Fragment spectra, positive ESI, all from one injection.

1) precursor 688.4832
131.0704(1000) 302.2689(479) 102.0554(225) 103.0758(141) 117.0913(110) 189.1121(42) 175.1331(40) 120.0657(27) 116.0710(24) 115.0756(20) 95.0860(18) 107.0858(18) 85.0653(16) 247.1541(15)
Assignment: The ion is C33H70NO13+. Retention 9.5 min.
Peak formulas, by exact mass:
  103.0758: C5H11O2+
  117.0913: C6H13O2+
  131.0704: C6H11O3+
  175.1331: C9H19O3+
  189.1121: C9H17O4+
  302.2689: C17H36NO3+

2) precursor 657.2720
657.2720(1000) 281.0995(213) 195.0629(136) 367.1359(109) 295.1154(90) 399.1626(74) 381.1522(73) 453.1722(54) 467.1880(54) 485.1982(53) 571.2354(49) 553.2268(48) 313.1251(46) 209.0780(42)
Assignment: Ion C29H46NaO15+, likely [M+Na]+ of C29H46O15; structure open. Likely class: Carboxylic acids and derivatives. Retention 9.2 min.
Peak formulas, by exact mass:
  195.0629: C8H12NaO4+
  209.0780: C9H14NaO4+
  281.0995: C12H18NaO6+
  295.1154: C13H20NaO6+
  367.1359: C16H24NaO8+
  381.1522: C17H26NaO8+
  399.1626: C17H28NaO9+
  453.1722: C20H30NaO10+
  467.1880: C21H32NaO10+
  571.2354: C25H40NaO13+
  657.2720: precursor

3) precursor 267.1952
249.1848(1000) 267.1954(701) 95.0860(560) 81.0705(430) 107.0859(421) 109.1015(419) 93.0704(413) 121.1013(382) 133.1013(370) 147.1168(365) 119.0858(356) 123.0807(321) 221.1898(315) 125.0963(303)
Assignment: The ion is C16H27O3+. Retention 9.4 min.
Peak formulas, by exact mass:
  81.0705: C6H9+
  93.0704: C7H9+
  95.0860: C7H11+
  107.0859: C8H11+
  109.1015: C8H13+
  119.0858: C9H11+
  125.0963: C8H13O+
  147.1168: C11H15+
  221.1898: C15H25O+
  249.1848: C16H25O2+
  267.1954: precursor

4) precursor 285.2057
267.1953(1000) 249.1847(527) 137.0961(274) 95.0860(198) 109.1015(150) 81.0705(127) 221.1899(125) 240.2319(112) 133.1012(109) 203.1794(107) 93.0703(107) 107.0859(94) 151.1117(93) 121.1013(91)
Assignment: The ion is C16H29O4+. Retention 9.2 min.
Peak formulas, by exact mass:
  81.0705: C6H9+
  93.0703: C7H9+
  95.0860: C7H11+
  107.0859: C8H11+
  109.1015: C8H13+
  137.0961: C9H13O+
  151.1117: C10H15O+
  203.1794: C15H23+
  221.1899: C15H25O+
  249.1847: C16H25O2+
  267.1953: C16H27O3+

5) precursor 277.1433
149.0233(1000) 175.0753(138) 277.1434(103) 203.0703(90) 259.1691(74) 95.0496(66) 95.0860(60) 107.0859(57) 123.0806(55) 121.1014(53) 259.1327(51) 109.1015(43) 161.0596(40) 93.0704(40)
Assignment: The ion is C16H21O4+. Retention 9.2 min.
Peak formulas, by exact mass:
  95.0496: C6H7O+
  95.0860: C7H11+
  107.0859: C8H11+
  109.1015: C8H13+
  149.0233: C8H5O3+
  161.0596: C10H9O2+
  175.0753: C11H11O2+
  203.0703: C12H11O3+
  259.1327: C16H19O3+
  277.1434: precursor

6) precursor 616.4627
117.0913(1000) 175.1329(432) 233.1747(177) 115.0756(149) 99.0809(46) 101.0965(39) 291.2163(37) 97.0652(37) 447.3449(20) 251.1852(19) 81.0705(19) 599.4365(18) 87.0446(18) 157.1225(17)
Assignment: [M+NH4]+ of C30H62O11: PPG (10), CC(O)COC(C)COC(C)COC(C)COC(C)COC(C)COC(C)COC(C)COC(C)COC(C)CO, or an isomer much like it. Likely class: Organooxygen compounds. Retention 9.1 min.
Ranked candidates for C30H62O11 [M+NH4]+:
  0.48 PPG (10), CC(O)COC(C)COC(C)COC(C)COC(C)COC(C)COC(C)COC(C)COC(C)COC(C)CO
  0.10 CC(O)COC(C)COC(C)COC(C)COC(C)COCC(C)OCC(C)OCC(C)OCC(C)OCC(C)O
  0.42 something else
Peak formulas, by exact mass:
  99.0809: C6H11O+
  115.0756: C6H11O2+
  117.0913: C6H13O2+
  175.1329: C9H19O3+
  233.1747: C12H25O4+

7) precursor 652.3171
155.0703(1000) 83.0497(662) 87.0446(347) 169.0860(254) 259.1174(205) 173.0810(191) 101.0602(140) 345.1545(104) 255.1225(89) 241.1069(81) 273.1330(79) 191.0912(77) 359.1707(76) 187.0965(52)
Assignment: Ion C29H50NO15+, likely [M+NH4]+ of C29H46O15; structure open. Likely class: Carboxylic acids and derivatives. Retention 9.2 min.
Peak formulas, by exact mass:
  83.0497: C5H7O+
  87.0446: C4H7O2+
  101.0602: C5H9O2+
  155.0703: C8H11O3+
  169.0860: C9H13O3+
  173.0810: C8H13O4+
  187.0965: C9H15O4+
  191.0912: C8H15O5+
  241.1069: C12H17O5+
  255.1225: C13H19O5+
  259.1174: C12H19O6+
  273.1330: C13H21O6+
  345.1545: C16H25O8+
  359.1707: C17H27O8+

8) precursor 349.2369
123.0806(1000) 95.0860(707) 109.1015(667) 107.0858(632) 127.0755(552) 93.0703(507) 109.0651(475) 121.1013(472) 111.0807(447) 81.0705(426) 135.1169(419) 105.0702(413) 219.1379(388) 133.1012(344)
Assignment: The ion is C21H33O4+. Retention 9.3 min.
Peak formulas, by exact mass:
  81.0705: C6H9+
  93.0703: C7H9+
  95.0860: C7H11+
  105.0702: C8H9+
  107.0858: C8H11+
  109.0651: C7H9O+
  109.1015: C8H13+
  111.0807: C7H11O+
  127.0755: C7H11O2+
  135.1169: C10H15+
  219.1379: C14H19O2+

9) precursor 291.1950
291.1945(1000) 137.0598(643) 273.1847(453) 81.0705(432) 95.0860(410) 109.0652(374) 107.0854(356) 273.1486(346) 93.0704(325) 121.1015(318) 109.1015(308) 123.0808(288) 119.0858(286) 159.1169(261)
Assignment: The ion is C18H27O3+. Retention 9.4 min.
Peak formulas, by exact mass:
  81.0705: C6H9+
  93.0704: C7H9+
  95.0860: C7H11+
  107.0854: C8H11+
  109.0652: C7H9O+
  109.1015: C8H13+
  119.0858: C9H11+
  137.0598: C8H9O2+
  159.1169: C12H15+
  273.1847: C18H25O2+
  291.1945: precursor

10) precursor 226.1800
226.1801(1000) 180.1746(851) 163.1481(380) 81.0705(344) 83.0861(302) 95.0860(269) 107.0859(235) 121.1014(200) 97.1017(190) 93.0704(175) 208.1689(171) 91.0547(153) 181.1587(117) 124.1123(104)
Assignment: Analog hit: Brassylic acid | O=C(O)CCCCCCCCCCCC(=O)O | [M+H-H2O]+ | delta -0.9840 | +HN -O. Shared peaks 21, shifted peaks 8. That gives C13H24NO2+. Likely change: O replaced by NH (such as acid to amide). The scaffold is a hypothesis. Retention 9.0 min.
Peak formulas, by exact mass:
  81.0705: C6H9+
  83.0861: C6H11+
  91.0547: C7H7+
  93.0704: C7H9+
  95.0860: C7H11+
  97.1017: C7H13+
  107.0859: C8H11+
  124.1123: C8H14N+
  163.1481: C12H19+
  180.1746: C12H22N+
  181.1587: C12H21O+
  226.1801: precursor

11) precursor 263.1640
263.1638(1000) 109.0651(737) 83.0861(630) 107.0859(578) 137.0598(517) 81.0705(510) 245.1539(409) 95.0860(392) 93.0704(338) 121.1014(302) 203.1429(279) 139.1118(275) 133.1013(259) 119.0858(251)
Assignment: The ion is C16H23O3+. Retention 9.2 min.
Peak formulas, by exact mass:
  81.0705: C6H9+
  83.0861: C6H11+
  93.0704: C7H9+
  95.0860: C7H11+
  107.0859: C8H11+
  109.0651: C7H9O+
  119.0858: C9H11+
  137.0598: C8H9O2+
  139.1118: C9H15O+
  203.1429: C14H19O+
  245.1539: C16H21O2+
  263.1638: precursor

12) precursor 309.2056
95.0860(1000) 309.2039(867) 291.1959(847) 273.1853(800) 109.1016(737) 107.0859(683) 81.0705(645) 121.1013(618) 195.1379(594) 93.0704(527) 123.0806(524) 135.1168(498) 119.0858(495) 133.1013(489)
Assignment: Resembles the [M+H-2H2O]+ spectrum of FA 18:2;O3 (m/z 293.2111); the precursor differs by +O. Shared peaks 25, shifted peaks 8. That gives C18H29O4+. The scaffold is a hypothesis. Retention 9.3 min.
Peak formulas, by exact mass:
  81.0705: C6H9+
  93.0704: C7H9+
  95.0860: C7H11+
  107.0859: C8H11+
  109.1016: C8H13+
  119.0858: C9H11+
  135.1168: C10H15+
  273.1853: C18H25O2+
  291.1959: C18H27O3+
  309.2039: precursor

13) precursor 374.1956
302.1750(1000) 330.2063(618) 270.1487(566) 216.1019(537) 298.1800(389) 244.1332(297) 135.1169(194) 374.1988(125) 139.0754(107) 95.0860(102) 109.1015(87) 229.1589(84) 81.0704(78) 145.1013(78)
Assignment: Tentative: Spirotetramat (C21H27NO5, [M+H]+), CCOC(=O)OC1=C(c2cc(C)ccc2C)C(=O)NC12CCC(OC)CC2, or a close isomer. Class: Benzene and substituted derivatives. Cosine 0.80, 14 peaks. Retention 9.3 min.
Peak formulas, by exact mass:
  145.1013: C11H13+
  216.1019: C13H14NO2+
  244.1332: C15H18NO2+
  270.1487: C17H20NO2+
  298.1800: C19H24NO2+
  302.1750: C18H24NO3+
  330.2063: C20H28NO3+
  374.1988: precursor

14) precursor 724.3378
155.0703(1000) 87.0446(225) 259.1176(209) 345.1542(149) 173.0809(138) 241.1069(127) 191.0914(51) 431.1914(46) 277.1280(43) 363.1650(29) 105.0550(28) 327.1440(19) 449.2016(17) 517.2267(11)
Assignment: Ion C32H54NO17+, likely [M+NH4]+ of C32H50O17; structure open. Retention 9.3 min.
Ranked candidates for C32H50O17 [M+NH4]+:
  0.24 CC(O)CC(=O)OC(C)CC(=O)OC(C)CC(=O)OC(C)CC(=O)OC(C)CC(=O)OC(C)CC(=O)OC(C)CC(=O)OC(C)CC(=O)O (in silico)
  0.76 something else
Peak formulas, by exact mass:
  87.0446: C4H7O2+
  155.0703: C8H11O3+
  173.0809: C8H13O4+
  191.0914: C8H15O5+
  241.1069: C12H17O5+
  259.1176: C12H19O6+
  277.1280: C12H21O7+
  345.1542: C16H25O8+
  431.1914: C20H31O10+

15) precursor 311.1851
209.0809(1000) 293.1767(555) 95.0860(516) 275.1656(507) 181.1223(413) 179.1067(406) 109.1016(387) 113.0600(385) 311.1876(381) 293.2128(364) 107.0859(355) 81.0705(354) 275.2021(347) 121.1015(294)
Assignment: The ion is C17H27O5+. Retention 9.5 min.
Peak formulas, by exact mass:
  81.0705: C6H9+
  95.0860: C7H11+
  107.0859: C8H11+
  109.1016: C8H13+
  113.0600: C6H9O2+
  179.1067: C11H15O2+
  181.1223: C11H17O2+
  209.0809: C11H13O4+
  275.1656: C17H23O3+
  311.1876: precursor

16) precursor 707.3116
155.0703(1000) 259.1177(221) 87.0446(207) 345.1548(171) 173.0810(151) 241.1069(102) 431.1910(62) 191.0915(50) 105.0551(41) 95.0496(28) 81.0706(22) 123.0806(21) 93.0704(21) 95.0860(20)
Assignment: Ion C32H51O17+, likely [M+H]+ of C32H50O17; structure open. Likely class: Carboxylic acids and derivatives. Retention 9.4 min.
Ranked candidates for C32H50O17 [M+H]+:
  0.21 CC(O)CC(=O)OC(C)CC(=O)OC(C)CC(=O)OC(C)CC(=O)OC(C)CC(=O)OC(C)CC(=O)OC(C)CC(=O)OC(C)CC(=O)O (in silico)
  0.05 CCC(O)C(=O)OC(CC)C(=O)OC(CC)C(=O)OC(CC)C(=O)OC(CC)C(=O)OC(CC)C(=O)OC(CC)C(=O)OC(CC)C(=O)O
  0.74 something else
Peak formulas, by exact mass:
  87.0446: C4H7O2+
  105.0551: C4H9O3+
  155.0703: C8H11O3+
  173.0810: C8H13O4+
  191.0915: C8H15O5+
  241.1069: C12H17O5+
  259.1177: C12H19O6+
  345.1548: C16H25O8+
  431.1910: C20H31O10+

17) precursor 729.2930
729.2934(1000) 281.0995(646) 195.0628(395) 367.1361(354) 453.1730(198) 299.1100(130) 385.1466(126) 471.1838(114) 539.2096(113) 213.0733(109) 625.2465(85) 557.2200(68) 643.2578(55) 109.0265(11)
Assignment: Ion C32H50NaO17+, likely [M+Na]+ of C32H50O17; structure open. Likely class: Carboxylic acids and derivatives. Retention 9.3 min.
Ranked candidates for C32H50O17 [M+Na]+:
  0.23 CC(O)CC(=O)OC(C)CC(=O)OC(C)CC(=O)OC(C)CC(=O)OC(C)CC(=O)OC(C)CC(=O)OC(C)CC(=O)OC(C)CC(=O)O (in silico)
  0.77 something else
Peak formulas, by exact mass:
  195.0628: C8H12NaO4+
  213.0733: C8H14NaO5+
  281.0995: C12H18NaO6+
  299.1100: C12H20NaO7+
  367.1361: C16H24NaO8+
  385.1466: C16H26NaO9+
  453.1730: C20H30NaO10+
  471.1838: C20H32NaO11+
  539.2096: C24H36NaO12+
  557.2200: C24H38NaO13+
  625.2465: C28H42NaO14+
  643.2578: C28H44NaO15+
  729.2934: precursor

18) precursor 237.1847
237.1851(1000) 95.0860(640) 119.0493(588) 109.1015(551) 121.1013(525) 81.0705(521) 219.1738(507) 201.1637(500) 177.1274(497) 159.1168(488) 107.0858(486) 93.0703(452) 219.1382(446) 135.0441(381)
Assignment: The ion is C15H25O2+. Retention 9.3 min.
Peak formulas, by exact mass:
  81.0705: C6H9+
  93.0703: C7H9+
  95.0860: C7H11+
  107.0858: C8H11+
  109.1015: C8H13+
  119.0493: C8H7O+
  159.1168: C12H15+
  177.1274: C12H17O+
  201.1637: C15H21+
  219.1738: C15H23O+
  237.1851: precursor

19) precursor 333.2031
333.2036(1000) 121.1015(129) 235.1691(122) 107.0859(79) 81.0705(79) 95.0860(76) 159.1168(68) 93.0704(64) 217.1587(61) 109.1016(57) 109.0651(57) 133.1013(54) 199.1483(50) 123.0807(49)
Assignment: The ion is C18H30NaO4+. Another ion of the same compound would help confirm this. Retention 9.0 min.
Peak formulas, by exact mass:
  81.0705: C6H9+
  93.0704: C7H9+
  95.0860: C7H11+
  107.0859: C8H11+
  109.0651: C7H9O+
  109.1016: C8H13+
  159.1168: C12H15+
  199.1483: C15H19+
  217.1587: C15H21O+
  235.1691: C15H23O2+
  333.2036: precursor

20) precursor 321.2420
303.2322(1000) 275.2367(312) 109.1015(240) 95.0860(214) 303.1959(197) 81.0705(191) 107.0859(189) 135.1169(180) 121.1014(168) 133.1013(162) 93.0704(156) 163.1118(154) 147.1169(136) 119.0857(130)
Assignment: Ion C20H33O3+, likely [M+H]+ of C20H32O3; structure open. Retention 9.4 min.
Ranked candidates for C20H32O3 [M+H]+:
  0.39 12,15-Epoxy-13,14-dimethyloctadeca-12,14,16-trienoic acid, CC=Cc1oc(CCCCCCCCCCC(=O)O)c(C)c1C
  0.06 6-Oxocativic acid, CC1=CC(=O)C2C(C)(C)CCCC2(C)C1CCC(C)CC(=O)O
  0.55 something else
Peak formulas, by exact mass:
  81.0705: C6H9+
  93.0704: C7H9+
  95.0860: C7H11+
  107.0859: C8H11+
  109.1015: C8H13+
  119.0857: C9H11+
  135.1169: C10H15+
  147.1169: C11H15+
  163.1118: C11H15O+
  275.2367: C19H31O+
  303.2322: C20H31O2+

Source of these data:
Species named by the depositors: Lingulodinium
MS platform: Q Exactive
Study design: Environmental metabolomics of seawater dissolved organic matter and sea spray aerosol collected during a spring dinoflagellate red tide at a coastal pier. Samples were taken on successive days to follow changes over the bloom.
Material: sea spray aerosol (PPL extracted)
Setting: coastal pier, red tide bloom
Method: positive mode
Dataset: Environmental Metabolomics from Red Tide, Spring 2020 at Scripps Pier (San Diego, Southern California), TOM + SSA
